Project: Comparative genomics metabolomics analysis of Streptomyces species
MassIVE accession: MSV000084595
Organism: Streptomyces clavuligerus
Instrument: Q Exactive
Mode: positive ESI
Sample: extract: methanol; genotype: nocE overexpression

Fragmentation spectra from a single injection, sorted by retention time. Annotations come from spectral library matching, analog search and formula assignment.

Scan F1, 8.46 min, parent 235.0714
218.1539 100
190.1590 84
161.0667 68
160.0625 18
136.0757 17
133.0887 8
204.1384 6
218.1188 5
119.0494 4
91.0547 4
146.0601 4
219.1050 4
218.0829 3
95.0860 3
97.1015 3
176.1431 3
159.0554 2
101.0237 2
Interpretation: Unknown.

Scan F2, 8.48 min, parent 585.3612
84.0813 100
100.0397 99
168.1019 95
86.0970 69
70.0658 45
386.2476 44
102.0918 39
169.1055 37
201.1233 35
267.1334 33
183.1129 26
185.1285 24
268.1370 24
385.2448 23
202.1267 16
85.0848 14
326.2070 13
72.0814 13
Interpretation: Formula C27H48N6O8, ion [M+H]+. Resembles dehydroxynocardamine (O=C1CCC(=O)NCCCCCN(O)C(=O)CCC(=O)NCCCCCN(O)C(=O)CCC(=O)NCCCCCN1) but not peak for peak; possibly an isomer.
Fragment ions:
- 70.0658 C4H8N+
- 84.0813 C5H10N+
- 86.0970 C5H12N+
- 100.0397 C4H6NO2+
- 102.0918 C5H12NO+
- 168.1019 C9H14NO2+
- 183.1129 C9H15N2O2+
- 185.1285 C9H17N2O2+
- 201.1233 C9H17N2O3+
- 385.2448 C18H33N4O5+

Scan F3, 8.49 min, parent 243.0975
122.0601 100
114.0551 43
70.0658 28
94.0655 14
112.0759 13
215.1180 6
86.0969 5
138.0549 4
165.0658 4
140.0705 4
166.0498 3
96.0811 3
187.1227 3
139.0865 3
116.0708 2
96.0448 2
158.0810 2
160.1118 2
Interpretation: Composition C10H15N2O5+; not identified further.
Fragment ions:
- 70.0658 C4H8N+ (loss of C6H7NO5)
- 86.0969 C5H12N+ (loss of C5H3NO5)
- 94.0655 C6H8N+ (loss of C4H7NO5)
- 112.0759 C6H10NO+ (loss of C4H5NO4)
- 114.0551 C5H8NO2+ (loss of C5H7NO3)
- 122.0601 C7H8NO+ (loss of C3H7NO4)
- 138.0549 C7H8NO2+ (loss of C3H7NO3)
- 165.0658 C8H9N2O2+ (loss of C2H6O3)

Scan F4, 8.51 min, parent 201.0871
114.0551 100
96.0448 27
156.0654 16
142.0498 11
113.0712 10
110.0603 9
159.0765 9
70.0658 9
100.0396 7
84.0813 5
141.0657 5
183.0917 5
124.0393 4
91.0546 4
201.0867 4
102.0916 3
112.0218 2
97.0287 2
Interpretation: Composition C8H13N2O4+; not identified further.
Fragment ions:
- 70.0658 C4H8N+ (loss of C4H5NO4)
- 84.0813 C5H10N+ (loss of C3H3NO4)
- 96.0448 C5H6NO+ (loss of C3H7NO3)
- 100.0396 C4H6NO2+ (loss of C4H7NO2)
- 110.0603 C6H8NO+ (loss of C2H5NO3)
- 113.0712 C5H9N2O+ (loss of C3H4O3)
- 114.0551 C5H8NO2+ (loss of C3H5NO2)
- 124.0393 C6H6NO2+ (loss of C2H7NO2)
- 141.0657 C6H9N2O2+ (loss of C2H4O2)
- 142.0498 C6H8NO3+ (loss of C2H5NO)
- 156.0654 C7H10NO3+ (loss of CH3NO)
- 159.0765 C6H11N2O3+ (loss of C2H2O)
- 201.0867 C8H13N2O4+ precursor

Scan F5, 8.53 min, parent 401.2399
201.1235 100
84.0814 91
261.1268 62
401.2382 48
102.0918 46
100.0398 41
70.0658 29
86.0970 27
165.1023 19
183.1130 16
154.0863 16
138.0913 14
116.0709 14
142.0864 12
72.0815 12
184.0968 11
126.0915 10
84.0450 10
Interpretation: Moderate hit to Bisucaberin, C1CCCCN(O)C(=O)CCC(=O)NCCCCCN(O)C(=O)CCC(=O)N1; C18H32N4O6 as [M+H]+. The formula is firmer than the structure.
Fragment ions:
- 70.0658 C4H8N+
- 72.0815 C4H10N+
- 84.0450 C4H6NO+
- 84.0814 C5H10N+
- 86.0970 C5H12N+
- 100.0398 C4H6NO2+
- 102.0918 C5H12NO+
- 126.0915 C7H12NO+
- 138.0913 C8H12NO+
- 142.0864 C7H12NO2+
- 154.0863 C8H12NO2+
- 165.1023 C9H13N2O+
- 183.1130 C9H15N2O2+
- 184.0968 C9H14NO3+
- 201.1235 C9H17N2O3+
- 401.2382 C18H33N4O6+ precursor

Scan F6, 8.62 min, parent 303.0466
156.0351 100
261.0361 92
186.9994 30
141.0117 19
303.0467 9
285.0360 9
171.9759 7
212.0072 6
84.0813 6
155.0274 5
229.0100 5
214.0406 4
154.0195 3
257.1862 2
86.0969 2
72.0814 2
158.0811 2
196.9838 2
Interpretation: Likely formula C11H14N2O4S2 ([M+H]+, ion C11H15N2O4S2+).
Fragment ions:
- 84.0813 C5H10N+
- 141.0117 C5H5N2OS+ (loss of C6H10O3S)
- 155.0274 C6H7N2OS+ (loss of C5H8O3S)
- 156.0351 C6H8N2OS+•
- 186.9994 C6H7N2OS2+ (loss of C5H8O3)
- 229.0100 C8H9N2O2S2+ (loss of C3H6O2)
- 261.0361 C9H13N2O3S2+ (loss of C2H2O)
- 285.0360 C11H13N2O3S2+ (loss of H2O)
- 303.0467 C11H15N2O4S2+ precursor

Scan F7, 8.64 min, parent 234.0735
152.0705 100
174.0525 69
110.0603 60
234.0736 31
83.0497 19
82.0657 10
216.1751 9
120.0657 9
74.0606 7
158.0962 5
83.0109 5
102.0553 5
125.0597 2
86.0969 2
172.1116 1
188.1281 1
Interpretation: Likely formula C10H13NO4 ([M+Na]+, ion C10H13NNaO4+).
Fragment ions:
- 74.0606 C3H8NO+ (loss of C7H5NaO3)
- 82.0657 C5H8N+ (loss of C5H5NaO4)
- 83.0109 C2H4NaO2+ (loss of C8H9NO2)
- 83.0497 C5H7O+ (loss of C5H6NNaO3)
- 102.0553 C4H8NO2+ (loss of C6H5NaO2)
- 110.0603 C6H8NO+ (loss of C4H5NaO3)
- 120.0657 C4H10NO3+ (loss of C6H3NaO)
- 152.0705 C8H10NO2+ (loss of C2H3NaO2)
- 174.0525 C8H9NNaO2+ (loss of C2H4O2)
- 234.0736 C10H13NNaO4+ precursor

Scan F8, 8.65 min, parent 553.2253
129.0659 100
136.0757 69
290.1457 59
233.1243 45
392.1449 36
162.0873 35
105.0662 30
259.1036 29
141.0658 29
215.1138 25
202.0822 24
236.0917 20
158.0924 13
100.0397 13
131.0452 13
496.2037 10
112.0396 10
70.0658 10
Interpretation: Likely formula C23H32N6O10 ([M+H]+, ion C23H33N6O10+). Class: Peptidomimetics.
Fragment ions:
- 70.0658 C4H8N+
- 100.0397 C4H6NO2+
- 105.0662 C3H9N2O2+
- 112.0396 C5H6NO2+
- 129.0659 C5H9N2O2+
- 131.0452 C4H7N2O3+
- 136.0757 C8H10NO+
- 141.0658 C6H9N2O2+
- 158.0924 C6H12N3O2+
- 162.0873 C5H12N3O3+
- 202.0822 C7H12N3O4+
- 215.1138 C8H15N4O3+
- 233.1243 C8H17N4O4+
- 236.0917 C12H14NO4+
- 290.1457 C10H20N5O5+
- 392.1449 C18H22N3O7+ (loss of C5H11N3O3)
- 496.2037 C21H30N5O9+ (loss of C2H3NO)

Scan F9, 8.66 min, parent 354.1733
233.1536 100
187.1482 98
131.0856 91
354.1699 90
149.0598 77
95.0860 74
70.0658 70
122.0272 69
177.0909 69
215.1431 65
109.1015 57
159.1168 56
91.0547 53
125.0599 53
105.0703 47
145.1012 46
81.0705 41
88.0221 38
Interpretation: No annotation.

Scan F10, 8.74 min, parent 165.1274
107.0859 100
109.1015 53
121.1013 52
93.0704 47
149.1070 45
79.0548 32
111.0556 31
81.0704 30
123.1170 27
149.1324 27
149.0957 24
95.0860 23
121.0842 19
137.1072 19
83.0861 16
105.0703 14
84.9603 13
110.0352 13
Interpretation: Composition C11H17O+; not identified further.
Fragment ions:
- 79.0548 C6H7+ (loss of C5H10O)
- 81.0704 C6H9+ (loss of C5H8O)
- 83.0861 C6H11+ (loss of C5H6O)
- 93.0704 C7H9+ (loss of C4H8O)
- 95.0860 C7H11+ (loss of C4H6O)
- 105.0703 C8H9+ (loss of C3H8O)
- 107.0859 C8H11+ (loss of C3H6O)
- 109.1015 C8H13+ (loss of C3H4O)
- 121.1013 C9H13+ (loss of C2H4O)
- 123.1170 C9H15+ (loss of C2H2O)
- 149.0957 C10H13O+ (loss of CH4)

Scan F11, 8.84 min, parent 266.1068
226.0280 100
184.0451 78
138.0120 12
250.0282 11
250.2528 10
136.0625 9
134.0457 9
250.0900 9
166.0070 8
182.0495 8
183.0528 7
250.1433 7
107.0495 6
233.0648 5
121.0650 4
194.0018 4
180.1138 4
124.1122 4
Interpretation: Unknown.

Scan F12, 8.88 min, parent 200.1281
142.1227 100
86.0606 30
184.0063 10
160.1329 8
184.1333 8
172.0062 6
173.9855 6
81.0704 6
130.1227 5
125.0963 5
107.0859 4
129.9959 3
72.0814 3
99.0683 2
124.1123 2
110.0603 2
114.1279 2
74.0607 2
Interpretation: Composition C10H18NO3+; not identified further.
Fragment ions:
- 81.0704 C6H9+ (loss of C4H9NO3)
- 86.0606 C4H8NO+ (loss of C6H10O2)
- 107.0859 C8H11+ (loss of C2H7NO3)
- 125.0963 C8H13O+ (loss of C2H5NO2)
- 130.1227 C7H16NO+ (loss of C3H2O2)
- 142.1227 C8H16NO+ (loss of C2H2O2)

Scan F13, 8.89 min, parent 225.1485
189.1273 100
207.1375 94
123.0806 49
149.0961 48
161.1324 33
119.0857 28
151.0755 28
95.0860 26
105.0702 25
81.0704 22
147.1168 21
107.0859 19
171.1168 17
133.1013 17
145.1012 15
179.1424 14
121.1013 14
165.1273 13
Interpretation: Likely formula C13H20O3 ([M+H]+, ion C13H21O3+).
Fragment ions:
- 81.0704 C6H9+ (loss of C7H12O3)
- 95.0860 C7H11+ (loss of C6H10O3)
- 105.0702 C8H9+ (loss of C5H12O3)
- 107.0859 C8H11+ (loss of C5H10O3)
- 119.0857 C9H11+ (loss of C4H10O3)
- 121.1013 C9H13+ (loss of C4H8O3)
- 123.0806 C8H11O+ (loss of C5H10O2)
- 133.1013 C10H13+ (loss of C3H8O3)
- 145.1012 C11H13+ (loss of C2H8O3)
- 147.1168 C11H15+ (loss of C2H6O3)
- 149.0961 C10H13O+ (loss of C3H8O2)
- 151.0755 C9H11O2+ (loss of C4H10O)
- 161.1324 C12H17+ (loss of CH2O2 + H2O)
- 165.1273 C11H17O+ (loss of C2H4O2)
- 171.1168 C13H15+ (loss of 3 H2O)
- 179.1424 C12H19O+ (loss of CH2O2)
- 189.1273 C13H17O+ (loss of 2 H2O)
- 207.1375 C13H19O2+ (loss of H2O)

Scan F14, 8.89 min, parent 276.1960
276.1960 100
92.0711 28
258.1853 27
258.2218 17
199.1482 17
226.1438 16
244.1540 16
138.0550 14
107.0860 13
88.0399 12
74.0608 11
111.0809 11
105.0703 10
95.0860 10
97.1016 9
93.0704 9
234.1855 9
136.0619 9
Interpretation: Composition C17H26NO2+; not identified further.
Fragment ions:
- 74.0608 C3H8NO+
- 88.0399 C3H6NO2+ (loss of C14H20)
- 92.0711 C3H10NO2+ (loss of C14H16)
- 93.0704 C7H9+ (loss of C10H17NO2)
- 95.0860 C7H11+ (loss of C10H15NO2)
- 97.1016 C7H13+ (loss of C10H13NO2)
- 105.0703 C8H9+ (loss of C9H17NO2)
- 107.0860 C8H11+ (loss of C9H15NO2)
- 111.0809 C7H11O+ (loss of C10H15NO)
- 138.0550 C7H8NO2+ (loss of C10H18)
- 199.1482 C15H19+ (loss of C2H7NO2)
- 234.1855 C15H24NO+ (loss of C2H2O)
- 258.1853 C17H24NO+ (loss of H2O)
- 276.1960 C17H26NO2+ precursor

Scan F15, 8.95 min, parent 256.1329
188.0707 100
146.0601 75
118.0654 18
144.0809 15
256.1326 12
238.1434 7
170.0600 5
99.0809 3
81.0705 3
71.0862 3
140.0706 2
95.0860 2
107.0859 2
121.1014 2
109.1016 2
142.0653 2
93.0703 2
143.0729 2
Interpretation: Composition C16H18NO2+; not identified further.
Fragment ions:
- 118.0654 C8H8N+ (loss of C8H10O2)
- 144.0809 C10H10N+ (loss of C6H8O2)
- 146.0601 C9H8NO+ (loss of C7H10O)
- 170.0600 C11H8NO+ (loss of C5H10O)
- 188.0707 C11H10NO2+ (loss of C5H8)
- 256.1326 C16H18NO2+ precursor

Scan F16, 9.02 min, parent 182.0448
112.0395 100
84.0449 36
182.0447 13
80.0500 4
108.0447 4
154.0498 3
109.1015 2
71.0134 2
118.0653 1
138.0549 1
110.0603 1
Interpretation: Composition C8H8NO4+; not identified further.
Fragment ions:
- 80.0500 C5H6N+ (loss of C3H2O4)
- 84.0449 C4H6NO+ (loss of C4H2O3)
- 112.0395 C5H6NO2+ (loss of C3H2O2)
- 182.0447 C8H8NO4+ precursor

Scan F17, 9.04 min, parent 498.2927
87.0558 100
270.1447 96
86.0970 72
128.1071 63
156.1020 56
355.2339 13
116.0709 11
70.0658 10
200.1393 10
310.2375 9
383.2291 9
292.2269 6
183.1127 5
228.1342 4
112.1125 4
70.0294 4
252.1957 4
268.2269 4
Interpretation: Likely formula C23H39N5O7 ([M+H]+, ion C23H40N5O7+).
Fragment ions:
- 70.0294 C3H4NO+
- 70.0658 C4H8N+
- 86.0970 C5H12N+
- 87.0558 C3H7N2O+
- 112.1125 C7H14N+
- 116.0709 C5H10NO2+
- 128.1071 C7H14NO+
- 156.1020 C8H14NO2+
- 183.1127 C9H15N2O2+
- 200.1393 C9H18N3O2+
- 228.1342 C10H18N3O3+
- 270.1447 C12H20N3O4+
- 292.2269 C18H30NO2+
- 310.2375 C18H32NO3+ (loss of C5H8N4O4)
- 355.2339 C17H31N4O4+ (loss of C6H9NO3)
- 383.2291 C18H31N4O5+ (loss of C5H9NO2)

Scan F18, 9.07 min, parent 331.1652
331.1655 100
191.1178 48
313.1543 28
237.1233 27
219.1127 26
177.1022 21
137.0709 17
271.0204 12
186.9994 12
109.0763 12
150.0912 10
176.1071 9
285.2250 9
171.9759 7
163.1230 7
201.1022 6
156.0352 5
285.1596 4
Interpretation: Likely formula C18H22N2O4 ([M+H]+, ion C18H23N2O4+).
Fragment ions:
- 109.0763 C6H9N2+
- 137.0709 C7H9N2O+ (loss of C11H14O3)
- 150.0912 C9H12NO+ (loss of C9H11NO3)
- 163.1230 C10H15N2+ (loss of C8H8O4)
- 176.1071 C11H14NO+ (loss of C7H9NO3)
- 177.1022 C10H13N2O+ (loss of C8H10O3)
- 191.1178 C11H15N2O+ (loss of C7H8O3)
- 201.1022 C12H13N2O+ (loss of C6H10O3)
- 219.1127 C12H15N2O2+ (loss of C6H8O2)
- 237.1233 C12H17N2O3+ (loss of C6H6O)
- 285.1596 C17H21N2O2+ (loss of CH2O2)
- 313.1543 C18H21N2O3+ (loss of H2O)
- 331.1655 C18H23N2O4+ precursor

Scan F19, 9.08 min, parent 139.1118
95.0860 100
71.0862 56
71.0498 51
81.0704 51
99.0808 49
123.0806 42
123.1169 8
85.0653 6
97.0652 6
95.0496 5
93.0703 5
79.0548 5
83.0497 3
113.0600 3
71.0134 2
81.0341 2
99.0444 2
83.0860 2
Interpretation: Composition C9H15O+; not identified further.
Fragment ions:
- 71.0498 C4H7O+ (loss of C5H8)
- 71.0862 C5H11+ (loss of C4H4O)
- 79.0548 C6H7+ (loss of C3H8O)
- 81.0704 C6H9+ (loss of C3H6O)
- 85.0653 C5H9O+ (loss of C4H6)
- 93.0703 C7H9+ (loss of C2H6O)
- 95.0496 C6H7O+ (loss of C3H8)
- 95.0860 C7H11+ (loss of C2H4O)
- 97.0652 C6H9O+ (loss of C3H6)
- 99.0808 C6H11O+ (loss of C3H4)
- 123.0806 C8H11O+ (loss of CH4)

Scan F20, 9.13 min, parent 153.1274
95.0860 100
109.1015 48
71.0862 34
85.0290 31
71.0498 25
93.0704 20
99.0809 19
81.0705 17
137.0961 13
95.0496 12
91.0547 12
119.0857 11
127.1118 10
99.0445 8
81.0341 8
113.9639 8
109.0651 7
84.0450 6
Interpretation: Composition C10H17O+; not identified further.
Fragment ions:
- 71.0498 C4H7O+ (loss of C6H10)
- 71.0862 C5H11+ (loss of C5H6O)
- 81.0341 C5H5O+ (loss of C5H12)
- 81.0705 C6H9+ (loss of C4H8O)
- 91.0547 C7H7+ (loss of C3H10O)
- 93.0704 C7H9+ (loss of C3H8O)
- 95.0496 C6H7O+ (loss of C4H10)
- 95.0860 C7H11+ (loss of C3H6O)
- 99.0809 C6H11O+ (loss of C4H6)
- 109.0651 C7H9O+ (loss of C3H8)
- 109.1015 C8H13+ (loss of C2H4O)
- 119.0857 C9H11+ (loss of CH6O)
- 127.1118 C8H15O+ (loss of C2H2)
- 137.0961 C9H13O+ (loss of CH4)
